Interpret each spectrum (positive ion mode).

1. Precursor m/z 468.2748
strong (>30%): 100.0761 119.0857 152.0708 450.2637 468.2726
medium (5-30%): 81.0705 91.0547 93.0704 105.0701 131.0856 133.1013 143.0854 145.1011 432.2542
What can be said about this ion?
Composition C28H38NO5+; not identified further. Eluted at 4.5 min.
Annotated peaks: m/z 468.2726 C28H38NO5+ (precursor) | m/z 450.2637 C28H36NO4+ loss of H2O | m/z 432.2542 C28H34NO3+ loss of 2 H2O | m/z 152.0708 C8H10NO2+ | m/z 145.1011 C11H13+ | m/z 143.0854 C11H11+ | m/z 133.1013 C10H13+ | m/z 131.0856 C10H11+ | m/z 119.0857 C9H11+ | m/z 105.0701 C8H9+ | m/z 100.0761 C5H10NO+ | m/z 93.0704 C7H9+ | m/z 91.0547 C7H7+ | m/z 81.0705 C6H9+

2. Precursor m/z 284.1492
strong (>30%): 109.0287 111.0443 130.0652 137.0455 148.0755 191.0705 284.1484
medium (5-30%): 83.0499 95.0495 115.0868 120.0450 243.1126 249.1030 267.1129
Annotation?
Ion C14H22NO5+; neutral C14H21NO5, RDBE 5; structure open. Eluted at 3.7 min.
Annotated peaks: m/z 284.1484 C14H22NO5+ (precursor) | m/z 191.0705 C11H11O3+ loss of C3H11NO2 | m/z 148.0755 C9H10NO+ | m/z 130.0652 C9H8N+ | m/z 120.0450 C7H6NO+ | m/z 111.0443 C6H7O2+ | m/z 109.0287 C6H5O2+ | m/z 95.0495 C6H7O+ | m/z 83.0499 C5H7O+

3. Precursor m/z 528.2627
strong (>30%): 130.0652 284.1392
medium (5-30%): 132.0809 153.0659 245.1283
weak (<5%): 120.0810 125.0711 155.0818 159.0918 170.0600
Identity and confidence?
Composition C30H34N5O4+; not identified further. Likely class: Carboxylic acids and derivatives. Eluted at 3.8 min.
Annotated peaks: m/z 284.1392 C16H18N3O2+ | m/z 245.1283 C14H17N2O2+ | m/z 153.0659 C7H9N2O2+ | m/z 132.0809 C9H10N+ | m/z 130.0652 C9H8N+

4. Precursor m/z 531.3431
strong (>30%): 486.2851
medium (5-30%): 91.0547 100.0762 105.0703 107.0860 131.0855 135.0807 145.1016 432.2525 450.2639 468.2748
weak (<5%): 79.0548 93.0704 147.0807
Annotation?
Composition C30H47N2O6+; not identified further. Eluted at 4.5 min.
Annotated peaks: m/z 486.2851 C28H40NO6+ loss of C2H7N | m/z 468.2748 C28H38NO5+ loss of C2H9NO | m/z 450.2639 C28H36NO4+ loss of C2H11NO2 | m/z 432.2525 C28H34NO3+ loss of C2H13NO3 | m/z 147.0807 C10H11O+ | m/z 145.1016 C11H13+ | m/z 135.0807 C9H11O+ | m/z 131.0855 C10H11+ | m/z 107.0860 C8H11+ | m/z 105.0703 C8H9+ | m/z 100.0762 C5H10NO+ | m/z 93.0704 C7H9+ | m/z 91.0547 C7H7+ | m/z 79.0548 C6H7+

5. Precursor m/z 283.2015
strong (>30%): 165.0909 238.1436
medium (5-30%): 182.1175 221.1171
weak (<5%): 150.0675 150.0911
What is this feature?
C15H27N2O3+; most likely C15H23NO3 as [M+NH4]+. No structure assigned. Likely class: Benzene and substituted derivatives. Eluted at 4.2 min.
Possible structures for C15H23NO3 [M+NH4]+ (probability): N-[2-(3,4-dimethoxyphenyl)ethyl]pentanamide, CCCCC(=O)NCCc1ccc(OC)c(OC)c1 (34%) | N-[2-(3,4-dimethoxyphenyl)ethyl]-3-methylbutanamide, COc1ccc(CCNC(=O)CC(C)C)cc1OC (6%) | none of these (60%)
Annotated peaks: m/z 238.1436 C13H20NO3+ loss of C2H7N | m/z 182.1175 C10H16NO2+ | m/z 165.0909 C10H13O2+

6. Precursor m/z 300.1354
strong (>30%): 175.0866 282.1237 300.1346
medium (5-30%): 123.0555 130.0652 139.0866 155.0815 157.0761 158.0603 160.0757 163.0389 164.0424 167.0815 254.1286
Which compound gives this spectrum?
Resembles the [M+H]+ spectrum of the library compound (CC(C)CC1NC(=O)C2CC3(O)c4ccccc4NC3N2C1=O, m/z 316.1656); the precursor differs by -CH4. Ion C16H18N3O3+, neutral C16H17N3O3. Treat the relationship as a lead only. Eluted at 3.8 min.
Annotated peaks: m/z 300.1346 C16H18N3O3+ (precursor) | m/z 282.1237 C16H16N3O2+ loss of H2O | m/z 254.1286 C15H16N3O+ loss of CH2O2 | m/z 175.0866 C10H11N2O+ | m/z 167.0815 C8H11N2O2+ | m/z 160.0757 C10H10NO+ | m/z 158.0603 C10H8NO+ | m/z 157.0761 C10H9N2+ | m/z 155.0815 C7H11N2O2+ | m/z 139.0866 C7H11N2O+ | m/z 130.0652 C9H8N+ | m/z 123.0555 C6H7N2O+

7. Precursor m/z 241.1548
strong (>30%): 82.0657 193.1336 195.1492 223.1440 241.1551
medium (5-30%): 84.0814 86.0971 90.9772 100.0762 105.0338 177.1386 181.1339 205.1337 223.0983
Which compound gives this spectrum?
Composition C12H21N2O3+; not identified further. Likely class: Carboxylic acids and derivatives. Eluted at 3.7 min.
Annotated peaks: m/z 241.1551 C12H21N2O3+ (precursor) | m/z 223.1440 C12H19N2O2+ loss of H2O | m/z 205.1337 C12H17N2O+ loss of 2 H2O | m/z 195.1492 C11H19N2O+ loss of CH2O2 | m/z 193.1336 C11H17N2O+ loss of CH4O2 | m/z 181.1339 C10H17N2O+ loss of C2H4O2 | m/z 177.1386 C11H17N2+ loss of CH2O2 + H2O | m/z 105.0338 C7H5O+ | m/z 100.0762 C5H10NO+ | m/z 86.0971 C5H12N+ | m/z 84.0814 C5H10N+ | m/z 82.0657 C5H8N+

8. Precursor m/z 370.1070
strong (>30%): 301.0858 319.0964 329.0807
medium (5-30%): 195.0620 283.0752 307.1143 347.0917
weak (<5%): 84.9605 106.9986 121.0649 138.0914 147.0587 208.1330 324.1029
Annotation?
Level 4: C15H20N3O6S+. Eluted at 3.9 min.
Annotated peaks: m/z 329.0807 C13H17N2O6S+ loss of C2H3N | m/z 301.0858 C12H17N2O5S+ loss of C3H3NO | m/z 283.0752 C12H15N2O4S+ loss of C3H5NO2 | m/z 195.0620 C5H11N2O6+

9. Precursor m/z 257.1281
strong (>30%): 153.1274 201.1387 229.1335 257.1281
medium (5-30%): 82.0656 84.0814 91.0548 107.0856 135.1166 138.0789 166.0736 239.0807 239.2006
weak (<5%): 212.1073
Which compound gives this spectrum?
Composition C15H17N2O2+; not identified further. Likely class: Carboxylic acids and derivatives. Eluted at 4.4 min.
Annotated peaks: m/z 257.1281 C15H17N2O2+ (precursor) | m/z 229.1335 C14H17N2O+ loss of CO | m/z 212.1073 C14H14NO+ loss of CH3NO | m/z 201.1387 C13H17N2+ loss of C2O2 | m/z 138.0789 C7H10N2O+• | m/z 107.0856 C8H11+ | m/z 91.0548 C7H7+ | m/z 84.0814 C5H10N+ | m/z 82.0656 C5H8N+

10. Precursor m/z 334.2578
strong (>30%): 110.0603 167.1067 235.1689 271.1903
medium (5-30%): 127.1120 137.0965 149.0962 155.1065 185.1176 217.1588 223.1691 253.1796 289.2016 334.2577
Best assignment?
Composition C17H36NO5+; not identified further. Eluted at 4.0 min.
Annotated peaks: m/z 334.2577 C17H36NO5+ (precursor) | m/z 289.2016 C15H29O5+ loss of C2H7N | m/z 271.1903 C15H27O4+ loss of C2H9NO | m/z 253.1796 C15H25O3+ loss of C2H11NO2 | m/z 235.1689 C15H23O2+ loss of C2H13NO3 | m/z 223.1691 C14H23O2+ | m/z 217.1588 C15H21O+ | m/z 167.1067 C10H15O2+ | m/z 155.1065 C9H15O2+ | m/z 149.0962 C10H13O+ | m/z 137.0965 C9H13O+ | m/z 127.1120 C8H15O+

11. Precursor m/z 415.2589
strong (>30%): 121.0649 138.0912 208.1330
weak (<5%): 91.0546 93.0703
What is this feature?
Composition C24H35N2O4+; not identified further. Eluted at 4.0 min.
Annotated peaks: m/z 208.1330 C12H18NO2+ | m/z 138.0912 C8H12NO+ | m/z 121.0649 C8H9O+

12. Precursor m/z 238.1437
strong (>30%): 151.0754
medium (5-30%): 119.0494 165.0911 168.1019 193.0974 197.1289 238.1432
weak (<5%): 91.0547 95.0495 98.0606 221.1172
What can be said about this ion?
C13H20NO3+; most likely C13H19NO3 as [M+H]+. No structure assigned. Likely class: Phenols. Eluted at 4.1 min.
Possible structures for C13H19NO3 [M+H]+ (probability): CCCC(=O)NCCc1ccc(O)c(OC)c1 (in silico) (14%) | COc1cc(CCNC(=O)C(C)C)ccc1O (in silico) (5%) | none of these (81%)
Annotated peaks: m/z 238.1432 C13H20NO3+ (precursor) | m/z 168.1019 C9H14NO2+ loss of C4H6O | m/z 165.0911 C10H13O2+ loss of C3H7NO | m/z 151.0754 C9H11O2+ loss of C4H9NO | m/z 119.0494 C8H7O+

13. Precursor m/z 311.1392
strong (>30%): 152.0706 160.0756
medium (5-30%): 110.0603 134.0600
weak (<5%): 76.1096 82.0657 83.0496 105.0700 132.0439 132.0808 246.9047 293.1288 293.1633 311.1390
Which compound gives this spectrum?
C18H19N2O3+; most likely C18H18N2O3 as [M+H]+. No structure assigned. Eluted at 4.5 min.
Annotated peaks: m/z 311.1390 C18H19N2O3+ (precursor) | m/z 293.1288 C18H17N2O2+ loss of H2O | m/z 160.0756 C10H10NO+ | m/z 152.0706 C8H10NO2+ | m/z 134.0600 C8H8NO+ | m/z 110.0603 C6H8NO+ | m/z 83.0496 C5H7O+

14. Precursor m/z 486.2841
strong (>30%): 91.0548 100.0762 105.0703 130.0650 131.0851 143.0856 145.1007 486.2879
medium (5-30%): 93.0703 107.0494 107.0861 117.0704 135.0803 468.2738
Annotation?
Composition C28H40NO6+; not identified further. Eluted at 4.4 min.
Annotated peaks: m/z 486.2879 C28H40NO6+ (precursor) | m/z 468.2738 C28H38NO5+ loss of H2O | m/z 145.1007 C11H13+ | m/z 143.0856 C11H11+ | m/z 135.0803 C9H11O+ | m/z 131.0851 C10H11+ | m/z 130.0650 C9H8N+ | m/z 117.0704 C9H9+ | m/z 107.0861 C8H11+ | m/z 107.0494 C7H7O+ | m/z 105.0703 C8H9+ | m/z 100.0762 C5H10NO+ | m/z 93.0703 C7H9+ | m/z 91.0548 C7H7+

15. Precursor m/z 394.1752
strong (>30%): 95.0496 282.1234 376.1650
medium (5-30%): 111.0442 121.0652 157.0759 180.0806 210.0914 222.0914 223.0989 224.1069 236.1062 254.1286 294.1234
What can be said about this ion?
C22H24N3O4+; most likely C22H23N3O4 as [M+H]+. No structure assigned. Eluted at 4.5 min.
Annotated peaks: m/z 376.1650 C22H22N3O3+ loss of H2O | m/z 294.1234 C17H16N3O2+ | m/z 282.1234 C16H16N3O2+ | m/z 254.1286 C15H16N3O+ | m/z 236.1062 C16H14NO+ | m/z 224.1069 C15H14NO+ | m/z 223.0989 C15H13NO+• | m/z 222.0914 C15H12NO+ | m/z 210.0914 C14H12NO+ | m/z 180.0806 C13H10N+ | m/z 157.0759 C10H9N2+ | m/z 121.0652 C8H9O+ | m/z 111.0442 C6H7O2+ | m/z 95.0496 C6H7O+

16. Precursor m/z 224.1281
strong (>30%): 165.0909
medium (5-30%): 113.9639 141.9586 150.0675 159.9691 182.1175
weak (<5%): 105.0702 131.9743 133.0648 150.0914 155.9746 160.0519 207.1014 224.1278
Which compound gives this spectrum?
Formula C12H17NO3, ion [M+H]+. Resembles N-acetyl homoveratrylamine (COc1ccc(CCNC(C)=O)cc1OC) but not peak for peak; possibly an isomer. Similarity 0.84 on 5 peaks. Eluted at 3.7 min.
Annotated peaks: m/z 224.1278 C12H18NO3+ (precursor) | m/z 207.1014 C12H15O3+ loss of NH3 | m/z 182.1175 C10H16NO2+ loss of C2H2O | m/z 165.0909 C10H13O2+ loss of C2H5NO | m/z 150.0914 C9H12NO+ loss of C3H6O2 | m/z 150.0675 C9H10O2+• | m/z 133.0648 C9H9O+ loss of C3H9NO2 | m/z 105.0702 C8H9+

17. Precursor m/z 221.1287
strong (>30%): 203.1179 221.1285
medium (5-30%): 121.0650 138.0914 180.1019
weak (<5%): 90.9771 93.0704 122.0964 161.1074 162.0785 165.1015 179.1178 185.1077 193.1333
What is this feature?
C12H17N2O2+; most likely C12H16N2O2 as [M+H]+. No structure assigned. Eluted at 4.4 min.
Annotated peaks: m/z 221.1285 C12H17N2O2+ (precursor) | m/z 203.1179 C12H15N2O+ loss of H2O | m/z 180.1019 C10H14NO2+ loss of C2H3N | m/z 179.1178 C10H15N2O+ loss of C2H2O | m/z 161.1074 C10H13N2+ loss of C2H4O2 | m/z 138.0914 C8H12NO+ loss of C4H5NO | m/z 121.0650 C8H9O+

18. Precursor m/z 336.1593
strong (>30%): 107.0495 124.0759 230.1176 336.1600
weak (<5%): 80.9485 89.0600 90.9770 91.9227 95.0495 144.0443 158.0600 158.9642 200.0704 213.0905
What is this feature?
C21H22NO3+; most likely C21H21NO3 as [M+H]+. No structure assigned. Eluted at 4.3 min.
Possible structures for C21H21NO3 [M+H]+ (probability): 2-[[bis[(2-hydroxyphenyl)methyl]amino]methyl]phenol, Oc1ccccc1CN(Cc1ccccc1O)Cc1ccccc1O (47%) | none of these (53%)
Annotated peaks: m/z 336.1600 C21H22NO3+ (precursor) | m/z 230.1176 C14H16NO2+ | m/z 124.0759 C7H10NO+ | m/z 107.0495 C7H7O+

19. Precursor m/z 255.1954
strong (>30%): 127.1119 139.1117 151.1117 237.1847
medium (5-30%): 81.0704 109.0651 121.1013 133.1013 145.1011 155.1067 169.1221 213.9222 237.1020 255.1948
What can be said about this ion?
Composition C15H27O3+; not identified further. Eluted at 4.5 min.
Annotated peaks: m/z 255.1948 C15H27O3+ (precursor) | m/z 237.1847 C15H25O2+ loss of H2O | m/z 169.1221 C10H17O2+ loss of C5H10O | m/z 155.1067 C9H15O2+ | m/z 151.1117 C10H15O+ | m/z 139.1117 C9H15O+ | m/z 133.1013 C10H13+ | m/z 127.1119 C8H15O+ | m/z 121.1013 C9H13+ | m/z 109.0651 C7H9O+ | m/z 81.0704 C6H9+

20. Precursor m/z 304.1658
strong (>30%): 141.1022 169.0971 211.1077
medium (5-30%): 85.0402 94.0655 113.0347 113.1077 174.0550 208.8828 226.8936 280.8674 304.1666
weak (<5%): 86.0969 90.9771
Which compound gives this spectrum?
C16H22N3O3+; most likely C16H21N3O3 as [M+H]+. No structure assigned. Likely class: Carboxylic acids and derivatives. Eluted at 4.6 min.
Possible structures for C16H21N3O3 [M+H]+ (probability): CC(C)CC1NC(=O)C(CC(=O)Nc2ccccc2)NC1=O (in silico) (16%) | none of these (84%)
Annotated peaks: m/z 304.1666 C16H22N3O3+ (precursor) | m/z 211.1077 C10H15N2O3+ loss of C6H7N | m/z 174.0550 C10H8NO2+ | m/z 169.0971 C8H13N2O2+ | m/z 141.1022 C7H13N2O+ | m/z 113.1077 C6H13N2+ | m/z 113.0347 C4H5N2O2+ | m/z 94.0655 C6H8N+ | m/z 86.0969 C5H12N+ | m/z 85.0402 C3H5N2O+

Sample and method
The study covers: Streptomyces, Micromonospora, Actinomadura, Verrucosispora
Acquired on: Q Exactive
Extract: ethyl acetate
Strain: PTE-027
Material: bacterial culture crude extract
Method: Q Exactive, C18, positive mode
Medium: medium A1
Time: 7 days
Study: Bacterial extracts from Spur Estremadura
